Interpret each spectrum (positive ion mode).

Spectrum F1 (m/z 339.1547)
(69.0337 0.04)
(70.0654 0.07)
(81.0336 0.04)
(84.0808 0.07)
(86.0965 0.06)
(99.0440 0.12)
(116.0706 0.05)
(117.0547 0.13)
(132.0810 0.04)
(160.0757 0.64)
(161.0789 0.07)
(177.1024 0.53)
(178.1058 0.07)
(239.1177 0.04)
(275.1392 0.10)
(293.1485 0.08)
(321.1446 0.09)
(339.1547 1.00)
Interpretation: Ion C16H23N2O6+, likely [M+H]+ of C16H22N2O6; structure open. Retention time: 0.7 min.
Fragment ions: m/z 69.0337 C4H5O+; m/z 70.0654 C4H8N+; m/z 81.0336 C5H5O+; m/z 84.0808 C5H10N+; m/z 86.0965 C5H12N+; m/z 99.0440 C5H7O2+; m/z 116.0706 C5H10NO2+; m/z 117.0547 C5H9O3+; m/z 132.0810 C9H10N+; m/z 160.0757 C10H10NO+; m/z 177.1024 C10H13N2O+; m/z 239.1177 C15H15N2O+; m/z 275.1392 C15H19N2O3+ loss of CH2O2 + H2O; m/z 321.1446 C16H21N2O5+ loss of H2O; m/z 339.1547 C16H23N2O6+ precursor

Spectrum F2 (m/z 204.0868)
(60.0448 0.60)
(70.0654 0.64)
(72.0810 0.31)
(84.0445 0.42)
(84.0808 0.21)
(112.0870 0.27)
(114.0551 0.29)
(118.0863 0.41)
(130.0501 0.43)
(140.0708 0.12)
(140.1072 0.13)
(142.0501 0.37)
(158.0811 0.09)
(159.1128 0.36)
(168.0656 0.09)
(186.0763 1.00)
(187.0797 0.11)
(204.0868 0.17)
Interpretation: The ion is C8H14NO5+. Retention time: 0.3 min.
Fragment ions: m/z 60.0448 C2H6NO+; m/z 70.0654 C4H8N+; m/z 72.0810 C4H10N+; m/z 84.0445 C4H6NO+; m/z 84.0808 C5H10N+; m/z 114.0551 C5H8NO2+ loss of C3H6O3; m/z 118.0863 C5H12NO2+ loss of C3H2O3; m/z 130.0501 C5H8NO3+ loss of C3H6O2; m/z 140.0708 C7H10NO2+ loss of CH2O2 + H2O; m/z 142.0501 C6H8NO3+ loss of C2H6O2; m/z 158.0811 C7H12NO3+ loss of CH2O2; m/z 168.0656 C8H10NO3+ loss of 2 H2O; m/z 186.0763 C8H12NO4+ loss of H2O; m/z 204.0868 C8H14NO5+ precursor

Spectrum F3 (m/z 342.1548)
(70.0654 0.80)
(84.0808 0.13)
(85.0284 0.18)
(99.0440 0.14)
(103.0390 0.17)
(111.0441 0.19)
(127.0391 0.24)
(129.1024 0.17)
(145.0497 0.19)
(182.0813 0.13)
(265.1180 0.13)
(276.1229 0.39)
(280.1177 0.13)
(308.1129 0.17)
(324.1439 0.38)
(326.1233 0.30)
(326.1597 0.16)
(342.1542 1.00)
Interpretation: Formula only (level 4): ion C16H24NO7+; adduct uncertain. Retention time: 0.4 min.
Fragment ions: m/z 70.0654 C4H8N+; m/z 84.0808 C5H10N+; m/z 85.0284 C4H5O2+; m/z 99.0440 C5H7O2+; m/z 103.0390 C4H7O3+; m/z 111.0441 C6H7O2+; m/z 127.0391 C6H7O3+; m/z 145.0497 C6H9O4+; m/z 182.0813 C9H12NO3+; m/z 276.1229 C15H18NO4+ loss of CH6O3; m/z 280.1177 C14H18NO5+ loss of C2H6O2; m/z 308.1129 C15H18NO6+ loss of CH6O; m/z 324.1439 C16H22NO6+ loss of H2O; m/z 326.1233 C15H20NO7+ loss of CH4; m/z 342.1542 C16H24NO7+ precursor

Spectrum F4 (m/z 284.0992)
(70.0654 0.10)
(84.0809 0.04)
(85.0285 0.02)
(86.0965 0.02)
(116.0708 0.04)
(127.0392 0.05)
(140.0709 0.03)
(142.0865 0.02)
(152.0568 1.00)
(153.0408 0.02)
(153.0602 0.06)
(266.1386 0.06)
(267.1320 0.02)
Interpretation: Ion C10H14N5O5+, likely [M+H]+ of C10H13N5O5; structure open. Retention time: 0.4 min.
Fragment ions: m/z 70.0654 C4H8N+; m/z 127.0392 C6H7O3+; m/z 152.0568 C5H6N5O+
Candidates for C10H13N5O5 [M+H]+, with the chance of each: 0.14 Guanosine, Nc1nc2c(ncn2C2OC(CO)C(O)C2O)c(=O)[nH]1; 0.86 something else

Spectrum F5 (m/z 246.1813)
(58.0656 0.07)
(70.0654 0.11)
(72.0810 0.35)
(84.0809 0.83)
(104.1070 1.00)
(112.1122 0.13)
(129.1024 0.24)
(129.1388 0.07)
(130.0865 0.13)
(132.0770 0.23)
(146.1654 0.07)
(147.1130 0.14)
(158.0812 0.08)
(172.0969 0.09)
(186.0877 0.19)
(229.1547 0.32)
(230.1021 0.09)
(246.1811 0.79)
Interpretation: Ion C11H24N3O3+, likely [M+H]+ of C11H23N3O3; structure open. Retention time: 0.2 min.
Fragment ions: m/z 58.0656 C3H8N+; m/z 70.0654 C4H8N+; m/z 72.0810 C4H10N+; m/z 84.0809 C5H10N+; m/z 104.1070 C5H14NO+; m/z 112.1122 C7H14N+; m/z 129.1024 C6H13N2O+; m/z 129.1388 C7H17N2+; m/z 130.0865 C6H12NO2+; m/z 132.0770 C4H10N3O2+; m/z 146.1654 C7H20N3+; m/z 147.1130 C6H15N2O2+ loss of C5H9NO; m/z 158.0812 C7H12NO3+ loss of C4H12N2; m/z 172.0969 C8H14NO3+ loss of C3H10N2; m/z 229.1547 C11H21N2O3+ loss of NH3; m/z 246.1811 C11H24N3O3+ precursor
Candidates for C11H23N3O3 [M+H]+, with the chance of each: 0.48 N8-succinylspermidine, NCCCNCCCCNC(=O)CCC(=O)O; 0.03 4-[4-aminobutyl(3-aminopropyl)amino]-4-oxobutanoic acid, NCCCCN(CCCN)C(=O)CCC(=O)O; 0.49 something else

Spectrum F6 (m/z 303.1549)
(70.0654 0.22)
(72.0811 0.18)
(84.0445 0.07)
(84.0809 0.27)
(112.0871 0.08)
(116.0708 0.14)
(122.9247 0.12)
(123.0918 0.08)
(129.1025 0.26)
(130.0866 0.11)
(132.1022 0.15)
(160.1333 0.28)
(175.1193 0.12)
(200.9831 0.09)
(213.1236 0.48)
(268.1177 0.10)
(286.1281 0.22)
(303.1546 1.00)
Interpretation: Ion C13H23N2O6+, likely [M+H]+ of C13H22N2O6; structure open. Retention time: 0.3 min.
Fragment ions: m/z 70.0654 C4H8N+; m/z 72.0811 C4H10N+; m/z 84.0445 C4H6NO+; m/z 84.0809 C5H10N+; m/z 116.0708 C5H10NO2+; m/z 123.0918 C7H11N2+; m/z 129.1025 C6H13N2O+; m/z 130.0866 C6H12NO2+; m/z 132.1022 C6H14NO2+; m/z 160.1333 C8H18NO2+; m/z 213.1236 C10H17N2O3+ loss of C3H6O3; m/z 268.1177 C13H18NO5+ loss of H2O + NH3; m/z 286.1281 C13H20NO6+ loss of NH3; m/z 303.1546 C13H23N2O6+ precursor

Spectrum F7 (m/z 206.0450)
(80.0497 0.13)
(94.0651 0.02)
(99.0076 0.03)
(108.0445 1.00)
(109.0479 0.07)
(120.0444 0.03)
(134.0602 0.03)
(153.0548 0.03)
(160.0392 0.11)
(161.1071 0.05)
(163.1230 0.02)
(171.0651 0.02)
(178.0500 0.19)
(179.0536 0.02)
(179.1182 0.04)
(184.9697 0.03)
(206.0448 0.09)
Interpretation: Ion formula probably C10H8NO4+. Retention time: 0.7 min.
Fragment ions: m/z 108.0445 C6H6NO+ loss of C4H2O3; m/z 160.0392 C9H6NO2+ loss of CH2O2; m/z 178.0500 C9H8NO3+ loss of CO; m/z 206.0448 C10H8NO4+ precursor
Candidates for C10H7NO4 [M+H]+, with the chance of each: 0.05 N#CCC12C=CC(O1)C1C(=O)OC(=O)C12; 0.05 7-amino-1,6-benzodioxocine-2,5-dione, Nc1cccc2c1OC(=O)C=CC(=O)O2; 0.90 something else

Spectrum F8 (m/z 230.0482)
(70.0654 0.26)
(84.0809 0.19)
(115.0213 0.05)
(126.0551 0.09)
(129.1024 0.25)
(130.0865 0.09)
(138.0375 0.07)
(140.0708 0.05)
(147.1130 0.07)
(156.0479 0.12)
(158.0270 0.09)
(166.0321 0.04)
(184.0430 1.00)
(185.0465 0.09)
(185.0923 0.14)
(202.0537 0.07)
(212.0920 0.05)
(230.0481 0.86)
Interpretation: The ion is C9H12NO4S+. Class: Carboxylic acids and derivatives. Retention time: 0.6 min.
Fragment ions: m/z 70.0654 C4H8N+; m/z 84.0809 C5H10N+; m/z 115.0213 C5H7OS+; m/z 126.0551 C6H8NO2+; m/z 130.0865 C6H12NO2+ loss of C3O2S; m/z 138.0375 C7H8NS+ loss of C2H4O4; m/z 140.0708 C7H10NO2+ loss of C2H2O2S; m/z 156.0479 C7H10NOS+ loss of C2H2O3; m/z 158.0270 C6H8NO2S+ loss of C3H4O2; m/z 166.0321 C8H8NOS+ loss of CH2O2 + H2O; m/z 184.0430 C8H10NO2S+ loss of CH2O2; m/z 202.0537 C8H12NO3S+ loss of CO; m/z 230.0481 C9H12NO4S+ precursor

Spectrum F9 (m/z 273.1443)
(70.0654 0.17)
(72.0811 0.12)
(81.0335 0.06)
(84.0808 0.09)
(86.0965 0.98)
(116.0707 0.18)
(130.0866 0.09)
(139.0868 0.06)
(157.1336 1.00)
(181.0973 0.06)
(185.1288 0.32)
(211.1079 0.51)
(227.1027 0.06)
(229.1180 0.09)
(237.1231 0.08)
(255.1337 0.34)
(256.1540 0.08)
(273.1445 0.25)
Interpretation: The ion is C12H21N2O5+. Retention time: 0.6 min.
Fragment ions: m/z 70.0654 C4H8N+; m/z 72.0811 C4H10N+; m/z 81.0335 C5H5O+; m/z 84.0808 C5H10N+; m/z 86.0965 C5H12N+; m/z 116.0707 C5H10NO2+; m/z 130.0866 C6H12NO2+; m/z 139.0868 C7H11N2O+; m/z 157.1336 C8H17N2O+; m/z 181.0973 C9H13N2O2+ loss of C3H8O3; m/z 185.1288 C9H17N2O2+ loss of C3H4O3; m/z 211.1079 C10H15N2O3+ loss of C2H6O2; m/z 227.1027 C10H15N2O4+ loss of C2H6O; m/z 229.1180 C10H17N2O4+ loss of C2H4O; m/z 237.1231 C12H17N2O3+ loss of 2 H2O; m/z 255.1337 C12H19N2O4+ loss of H2O; m/z 273.1445 C12H21N2O5+ precursor

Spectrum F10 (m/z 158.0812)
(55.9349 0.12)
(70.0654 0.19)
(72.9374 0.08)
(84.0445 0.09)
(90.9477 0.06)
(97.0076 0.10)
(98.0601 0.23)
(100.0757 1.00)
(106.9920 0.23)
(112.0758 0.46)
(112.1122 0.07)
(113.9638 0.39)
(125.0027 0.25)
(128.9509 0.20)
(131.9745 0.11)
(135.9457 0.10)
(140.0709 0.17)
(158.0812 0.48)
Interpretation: The ion is C7H12NO3+. Possibly formed in the source. Retention time: 0.6 min.
Fragment ions: m/z 70.0654 C4H8N+ loss of C3H4O3; m/z 84.0445 C4H6NO+ loss of C3H6O2; m/z 98.0601 C5H8NO+ loss of C2H4O2; m/z 100.0757 C5H10NO+ loss of C2H2O2; m/z 112.0758 C6H10NO+ loss of CH2O2; m/z 140.0709 C7H10NO2+ loss of H2O; m/z 158.0812 C7H12NO3+ precursor

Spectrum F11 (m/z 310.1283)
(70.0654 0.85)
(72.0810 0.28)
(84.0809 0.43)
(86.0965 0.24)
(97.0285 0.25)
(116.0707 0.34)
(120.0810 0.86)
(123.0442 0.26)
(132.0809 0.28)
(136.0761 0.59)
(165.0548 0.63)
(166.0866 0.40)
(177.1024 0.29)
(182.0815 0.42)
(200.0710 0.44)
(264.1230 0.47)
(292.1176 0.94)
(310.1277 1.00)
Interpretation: Ion formula probably C15H20NO6+. Retention time: 0.6 min.
Fragment ions: m/z 70.0654 C4H8N+; m/z 72.0810 C4H10N+; m/z 84.0809 C5H10N+; m/z 86.0965 C5H12N+; m/z 97.0285 C5H5O2+; m/z 116.0707 C5H10NO2+; m/z 120.0810 C8H10N+; m/z 123.0442 C7H7O2+; m/z 132.0809 C9H10N+; m/z 136.0761 C8H10NO+; m/z 165.0548 C9H9O3+; m/z 166.0866 C9H12NO2+; m/z 182.0815 C9H12NO3+; m/z 200.0710 C12H10NO2+; m/z 264.1230 C14H18NO4+ loss of CH2O2; m/z 292.1176 C15H18NO5+ loss of H2O; m/z 310.1277 C15H20NO6+ precursor

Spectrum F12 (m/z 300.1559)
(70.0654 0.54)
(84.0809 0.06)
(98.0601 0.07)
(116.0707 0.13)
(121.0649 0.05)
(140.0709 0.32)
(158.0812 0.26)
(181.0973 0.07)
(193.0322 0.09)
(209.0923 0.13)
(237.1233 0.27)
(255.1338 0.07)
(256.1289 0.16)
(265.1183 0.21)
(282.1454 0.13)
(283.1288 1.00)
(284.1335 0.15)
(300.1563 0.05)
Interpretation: Ion C13H22N3O5+, likely [M+H]+ of C13H21N3O5; structure open. Retention time: 0.4 min.
Fragment ions: m/z 70.0654 C4H8N+; m/z 84.0809 C5H10N+; m/z 98.0601 C5H8NO+; m/z 116.0707 C5H10NO2+; m/z 121.0649 C8H9O+; m/z 140.0709 C7H10NO2+; m/z 158.0812 C7H12NO3+; m/z 181.0973 C9H13N2O2+; m/z 209.0923 C10H13N2O3+ loss of C3H9NO2; m/z 237.1233 C12H17N2O3+ loss of CH5NO2; m/z 255.1338 C12H19N2O4+ loss of CH3NO; m/z 256.1289 C11H18N3O4+ loss of C2H4O; m/z 265.1183 C13H17N2O4+ loss of H2O + NH3; m/z 282.1454 C13H20N3O4+ loss of H2O; m/z 283.1288 C13H19N2O5+ loss of NH3; m/z 300.1563 C13H22N3O5+ precursor

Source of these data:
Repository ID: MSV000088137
